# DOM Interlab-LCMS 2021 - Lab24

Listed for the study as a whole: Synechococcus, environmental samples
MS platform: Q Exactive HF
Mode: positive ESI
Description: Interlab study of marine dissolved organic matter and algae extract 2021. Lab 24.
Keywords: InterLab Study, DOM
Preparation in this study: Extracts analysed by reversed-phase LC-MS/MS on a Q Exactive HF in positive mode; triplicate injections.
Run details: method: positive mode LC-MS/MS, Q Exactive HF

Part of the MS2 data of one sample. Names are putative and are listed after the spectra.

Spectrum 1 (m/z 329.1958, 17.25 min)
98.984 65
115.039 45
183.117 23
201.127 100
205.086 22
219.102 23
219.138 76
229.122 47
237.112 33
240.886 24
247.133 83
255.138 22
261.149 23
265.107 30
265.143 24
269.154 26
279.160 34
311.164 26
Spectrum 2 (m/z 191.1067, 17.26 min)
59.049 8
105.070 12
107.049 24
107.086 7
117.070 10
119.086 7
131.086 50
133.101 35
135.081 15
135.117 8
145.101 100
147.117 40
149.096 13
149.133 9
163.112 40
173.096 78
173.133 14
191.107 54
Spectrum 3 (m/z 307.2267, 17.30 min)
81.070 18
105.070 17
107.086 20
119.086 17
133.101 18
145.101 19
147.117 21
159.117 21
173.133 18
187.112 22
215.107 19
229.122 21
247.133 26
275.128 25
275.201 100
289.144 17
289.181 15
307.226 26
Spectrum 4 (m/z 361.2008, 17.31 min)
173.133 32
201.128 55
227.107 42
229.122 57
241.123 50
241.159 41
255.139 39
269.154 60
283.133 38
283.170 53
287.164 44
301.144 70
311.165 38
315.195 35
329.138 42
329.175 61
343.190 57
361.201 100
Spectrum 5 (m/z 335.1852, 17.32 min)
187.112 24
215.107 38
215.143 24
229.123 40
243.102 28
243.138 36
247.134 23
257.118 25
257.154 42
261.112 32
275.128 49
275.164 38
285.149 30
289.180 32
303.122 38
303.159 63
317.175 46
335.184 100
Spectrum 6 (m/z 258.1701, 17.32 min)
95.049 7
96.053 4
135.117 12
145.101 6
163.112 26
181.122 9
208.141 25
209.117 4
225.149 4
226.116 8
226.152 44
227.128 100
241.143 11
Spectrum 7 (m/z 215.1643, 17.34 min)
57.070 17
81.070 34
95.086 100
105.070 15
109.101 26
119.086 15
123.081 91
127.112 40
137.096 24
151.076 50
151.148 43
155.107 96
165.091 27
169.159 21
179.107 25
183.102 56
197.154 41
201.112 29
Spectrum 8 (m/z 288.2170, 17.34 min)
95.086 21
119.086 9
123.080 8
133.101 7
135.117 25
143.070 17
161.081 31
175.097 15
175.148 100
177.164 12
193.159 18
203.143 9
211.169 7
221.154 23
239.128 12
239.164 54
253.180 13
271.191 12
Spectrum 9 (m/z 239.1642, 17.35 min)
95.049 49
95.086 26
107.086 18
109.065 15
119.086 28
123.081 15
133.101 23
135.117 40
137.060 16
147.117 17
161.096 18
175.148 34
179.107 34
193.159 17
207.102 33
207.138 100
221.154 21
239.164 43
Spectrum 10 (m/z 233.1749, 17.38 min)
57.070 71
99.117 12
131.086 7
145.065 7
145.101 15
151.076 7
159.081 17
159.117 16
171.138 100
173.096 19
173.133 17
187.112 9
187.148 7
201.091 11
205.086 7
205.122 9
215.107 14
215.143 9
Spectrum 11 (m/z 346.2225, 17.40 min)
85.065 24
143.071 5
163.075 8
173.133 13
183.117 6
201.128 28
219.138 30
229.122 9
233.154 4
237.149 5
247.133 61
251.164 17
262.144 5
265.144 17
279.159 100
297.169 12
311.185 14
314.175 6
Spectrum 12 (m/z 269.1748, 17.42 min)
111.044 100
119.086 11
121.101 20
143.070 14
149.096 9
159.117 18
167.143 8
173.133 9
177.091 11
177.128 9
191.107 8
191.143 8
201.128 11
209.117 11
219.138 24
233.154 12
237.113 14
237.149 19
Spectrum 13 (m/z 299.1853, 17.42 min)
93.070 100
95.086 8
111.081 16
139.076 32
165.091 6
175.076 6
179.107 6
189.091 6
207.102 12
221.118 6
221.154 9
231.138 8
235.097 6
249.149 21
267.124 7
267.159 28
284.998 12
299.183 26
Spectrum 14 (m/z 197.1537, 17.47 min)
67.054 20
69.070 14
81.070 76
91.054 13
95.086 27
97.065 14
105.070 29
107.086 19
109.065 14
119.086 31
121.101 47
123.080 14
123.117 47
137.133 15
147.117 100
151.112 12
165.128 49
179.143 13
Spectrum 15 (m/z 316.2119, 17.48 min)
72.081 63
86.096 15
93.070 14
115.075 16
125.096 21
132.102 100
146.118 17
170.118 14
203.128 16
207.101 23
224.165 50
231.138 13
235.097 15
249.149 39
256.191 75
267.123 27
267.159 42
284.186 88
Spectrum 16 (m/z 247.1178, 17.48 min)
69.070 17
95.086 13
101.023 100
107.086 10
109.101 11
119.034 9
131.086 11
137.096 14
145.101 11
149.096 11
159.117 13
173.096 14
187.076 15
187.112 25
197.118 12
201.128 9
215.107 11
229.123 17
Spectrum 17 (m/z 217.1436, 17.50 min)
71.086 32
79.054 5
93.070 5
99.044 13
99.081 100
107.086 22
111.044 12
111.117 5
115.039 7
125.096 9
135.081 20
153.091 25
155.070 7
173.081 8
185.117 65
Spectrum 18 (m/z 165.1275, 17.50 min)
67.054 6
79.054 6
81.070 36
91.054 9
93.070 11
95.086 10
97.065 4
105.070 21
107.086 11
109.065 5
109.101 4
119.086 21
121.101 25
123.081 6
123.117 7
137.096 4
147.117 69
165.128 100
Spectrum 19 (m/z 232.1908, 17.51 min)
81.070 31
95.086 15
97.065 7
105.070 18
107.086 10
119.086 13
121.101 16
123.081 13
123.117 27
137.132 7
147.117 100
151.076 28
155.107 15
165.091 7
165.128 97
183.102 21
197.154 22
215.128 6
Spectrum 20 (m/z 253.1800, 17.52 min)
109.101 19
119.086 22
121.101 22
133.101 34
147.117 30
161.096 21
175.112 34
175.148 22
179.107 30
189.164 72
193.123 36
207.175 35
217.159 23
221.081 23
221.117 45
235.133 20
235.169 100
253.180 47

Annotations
1 (329.1958): Ion C17H29O6+, likely [M+H]+ of C17H28O6; structure open.
Fragment ions: 115.039 C5H7O3+; 183.117 C14H15+; 201.127 C14H17O+; 219.138 C14H19O2+; 229.122 C15H17O2+; 247.133 C15H19O3+; 261.149 C16H21O3+; 265.143 C15H21O4+; 279.160 C16H23O4+
2 (191.1067): Composition C12H15O2+; not identified further. Estimated probability 1.00.
Fragment ions: 59.049 C3H7O+; 105.070 C8H9+; 107.049 C7H7O+; 107.086 C8H11+; 117.070 C9H9+; 119.086 C9H11+; 131.086 C10H11+; 133.101 C10H13+; 135.081 C9H11O+; 135.117 C10H15+; 145.101 C11H13+; 147.117 C11H15+; 149.096 C10H13O+; 163.112 C11H15O+; 173.096 C12H13O+; 191.107 precursor
3 (307.2267): Composition C19H31O3+; not identified further.
Fragment ions: 81.070 C6H9+; 105.070 C8H9+; 107.086 C8H11+; 119.086 C9H11+; 133.101 C10H13+; 145.101 C11H13+; 147.117 C11H15+; 159.117 C12H15+; 173.133 C13H17+; 275.201 C18H27O2+; 307.226 precursor
4 (361.2008): Composition C21H29O5+; not identified further. Estimated probability 1.00.
Fragment ions: 173.133 C13H17+; 201.128 C14H17O+; 227.107 C15H15O2+; 229.122 C15H17O2+; 241.123 C16H17O2+; 241.159 C17H21O+; 255.139 C17H19O2+; 269.154 C18H21O2+; 283.133 C18H19O3+; 283.170 C19H23O2+; 287.164 C18H23O3+; 301.144 C18H21O4+; 311.165 C20H23O3+; 315.195 C20H27O3+; 329.175 C20H25O4+; 343.190 C21H27O4+; 361.201 precursor
5 (335.1852): Composition C19H27O5+; not identified further.
Fragment ions: 187.112 C13H15O+; 215.107 C14H15O2+; 215.143 C15H19O+; 229.123 C15H17O2+; 243.138 C16H19O2+; 247.134 C15H19O3+; 257.118 C16H17O3+; 257.154 C17H21O2+; 261.112 C15H17O4+; 275.128 C16H19O4+; 275.164 C17H23O3+; 285.149 C18H21O3+; 289.180 C18H25O3+; 303.159 C18H23O4+; 317.175 C19H25O4+; 335.184 precursor
6 (258.1701): Ion C13H24NO4+, likely [M+NH4]+ of C13H20O4; structure open. Estimated probability 0.99.
Fragment ions: 95.049 C6H7O+; 135.117 C10H15+; 145.101 C11H13+; 163.112 C11H15O+; 181.122 C11H17O2+; 209.117 C12H17O3+; 227.128 C12H19O4+; 241.143 C13H21O4+
7 (215.1643): Ion C12H23O3+, likely [M+H]+ of C12H22O3; structure open.
Fragment ions: 57.070 C4H9+; 81.070 C6H9+; 95.086 C7H11+; 105.070 C8H9+; 109.101 C8H13+; 119.086 C9H11+; 127.112 C8H15O+; 137.096 C9H13O+; 151.148 C11H19+; 155.107 C9H15O2+; 169.159 C11H21O+; 197.154 C12H21O2+
8 (288.2170): Composition C15H30NO4+; not identified further.
Fragment ions: 95.086 C7H11+; 119.086 C9H11+; 123.080 C8H11O+; 133.101 C10H13+; 135.117 C10H15+; 143.070 C7H11O3+; 161.081 C7H13O4+; 175.097 C8H15O4+; 175.148 C13H19+; 177.164 C13H21+; 193.159 C13H21O+; 203.143 C14H19O+; 211.169 C13H23O2+; 221.154 C14H21O2+; 239.164 C14H23O3+; 253.180 C15H25O3+; 271.191 C15H27O4+
9 (239.1642): Composition C14H23O3+; not identified further.
Fragment ions: 95.049 C6H7O+; 95.086 C7H11+; 107.086 C8H11+; 109.065 C7H9O+; 119.086 C9H11+; 123.081 C8H11O+; 133.101 C10H13+; 135.117 C10H15+; 137.060 C8H9O2+; 147.117 C11H15+; 161.096 C11H13O+; 175.148 C13H19+; 179.107 C11H15O2+; 193.159 C13H21O+; 207.138 C13H19O2+; 221.154 C14H21O2+; 239.164 precursor
10 (233.1749): Ion C12H25O4+, likely [M+H]+ of C12H24O4; structure open.
Fragment ions: 57.070 C4H9+; 99.117 C7H15+; 131.086 C10H11+; 145.101 C11H13+; 171.138 C10H19O2+
11 (346.2225): Ion C17H32NO6+, likely [M+NH4]+ of C17H28O6; structure open.
Fragment ions: 85.065 C5H9O+; 143.071 C7H11O3+; 163.075 C10H11O2+; 173.133 C13H17+; 183.117 C14H15+; 201.128 C14H17O+; 219.138 C14H19O2+; 229.122 C15H17O2+; 233.154 C15H21O2+; 237.149 C14H21O3+; 247.133 C15H19O3+; 251.164 C15H23O3+; 262.144 C15H20NO3+; 265.144 C15H21O4+; 279.159 C16H23O4+; 297.169 C16H25O5+; 311.185 C17H27O5+
12 (269.1748): Composition C15H25O4+; not identified further. Estimated probability 1.00.
Fragment ions: 111.044 C6H7O2+; 119.086 C9H11+; 121.101 C9H13+; 143.070 C7H11O3+; 149.096 C10H13O+; 159.117 C12H15+; 167.143 C11H19O+; 173.133 C13H17+; 177.128 C12H17O+; 191.107 C12H15O2+; 191.143 C13H19O+; 201.128 C14H17O+; 209.117 C12H17O3+; 219.138 C14H19O2+; 233.154 C15H21O2+; 237.149 C14H21O3+
13 (299.1853): Composition C16H27O5+; not identified further.
Fragment ions: 93.070 C7H9+; 95.086 C7H11+; 111.081 C7H11O+; 139.076 C8H11O2+; 165.091 C10H13O2+; 179.107 C11H15O2+; 221.118 C13H17O3+; 221.154 C14H21O2+; 231.138 C15H19O2+; 249.149 C15H21O3+; 267.159 C15H23O4+; 299.183 precursor
14 (197.1537): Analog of FA 12:2;O2; mass difference -31.9898, -O2. Formula C12H20O2, [M+H]+. Reads as two oxygens fewer. Treat the relationship as a lead only. Possibly an in-source product of 19.
Fragment ions: 67.054 C5H7+; 69.070 C5H9+; 81.070 C6H9+; 91.054 C7H7+; 95.086 C7H11+; 97.065 C6H9O+; 105.070 C8H9+; 107.086 C8H11+; 109.065 C7H9O+; 119.086 C9H11+; 121.101 C9H13+; 123.080 C8H11O+; 123.117 C9H15+; 137.133 C10H17+; 147.117 C11H15+; 165.128 C11H17O+
15 (316.2119): Ion C16H30NO5+, likely [M+H]+ of C16H29NO5; structure open.
Fragment ions: 72.081 C4H10N+; 86.096 C5H12N+; 93.070 C7H9+; 115.075 C6H11O2+; 125.096 C8H13O+; 132.102 C6H14NO2+; 146.118 C7H16NO2+; 170.118 C9H16NO2+; 203.128 C10H19O4+; 224.165 C13H22NO2+; 231.138 C15H19O2+; 249.149 C15H21O3+; 256.191 C14H26NO3+; 267.159 C15H23O4+; 284.186 C15H26NO4+
16 (247.1178): Ion C11H19O6+, likely [M+H]+ of C11H18O6; structure open. Estimated probability 0.91.
Fragment ions: 69.070 C5H9+; 95.086 C7H11+; 101.023 C4H5O3+; 107.086 C8H11+; 109.101 C8H13+; 119.034 C4H7O4+; 131.086 C10H11+; 137.096 C9H13O+; 149.096 C10H13O+
17 (217.1436): Ion C11H21O4+, likely [M+H]+ of C11H20O4; structure open.
Fragment ions: 71.086 C5H11+; 79.054 C6H7+; 93.070 C7H9+; 99.044 C5H7O2+; 99.081 C6H11O+; 107.086 C8H11+; 111.044 C6H7O2+; 111.117 C8H15+; 115.039 C5H7O3+; 125.096 C8H13O+; 135.081 C9H11O+; 153.091 C9H13O2+; 155.070 C8H11O3+; 173.081 C8H13O4+; 185.117 C10H17O3+
18 (165.1275): Composition C11H17O+; not identified further.
Fragment ions: 67.054 C5H7+; 79.054 C6H7+; 81.070 C6H9+; 91.054 C7H7+; 93.070 C7H9+; 95.086 C7H11+; 97.065 C6H9O+; 105.070 C8H9+; 107.086 C8H11+; 109.065 C7H9O+; 109.101 C8H13+; 119.086 C9H11+; 121.101 C9H13+; 123.081 C8H11O+; 123.117 C9H15+; 137.096 C9H13O+; 147.117 C11H15+; 165.128 precursor
19 (232.1908): Ion C12H26NO3+, likely [M+NH4]+ of C12H22O3; structure open.
Fragment ions: 81.070 C6H9+; 95.086 C7H11+; 97.065 C6H9O+; 105.070 C8H9+; 107.086 C8H11+; 119.086 C9H11+; 121.101 C9H13+; 123.081 C8H11O+; 123.117 C9H15+; 137.132 C10H17+; 147.117 C11H15+; 155.107 C9H15O2+; 165.128 C11H17O+; 197.154 C12H21O2+
20 (253.1800): Ion C15H25O3+, likely [M+H]+ of C15H24O3; structure open.
Fragment ions: 109.101 C8H13+; 119.086 C9H11+; 121.101 C9H13+; 133.101 C10H13+; 147.117 C11H15+; 175.112 C12H15O+; 175.148 C13H19+; 179.107 C11H15O2+; 189.164 C14H21+; 193.123 C12H17O2+; 207.175 C14H23O+; 217.159 C15H21O+; 235.169 C15H23O2+; 253.180 precursor
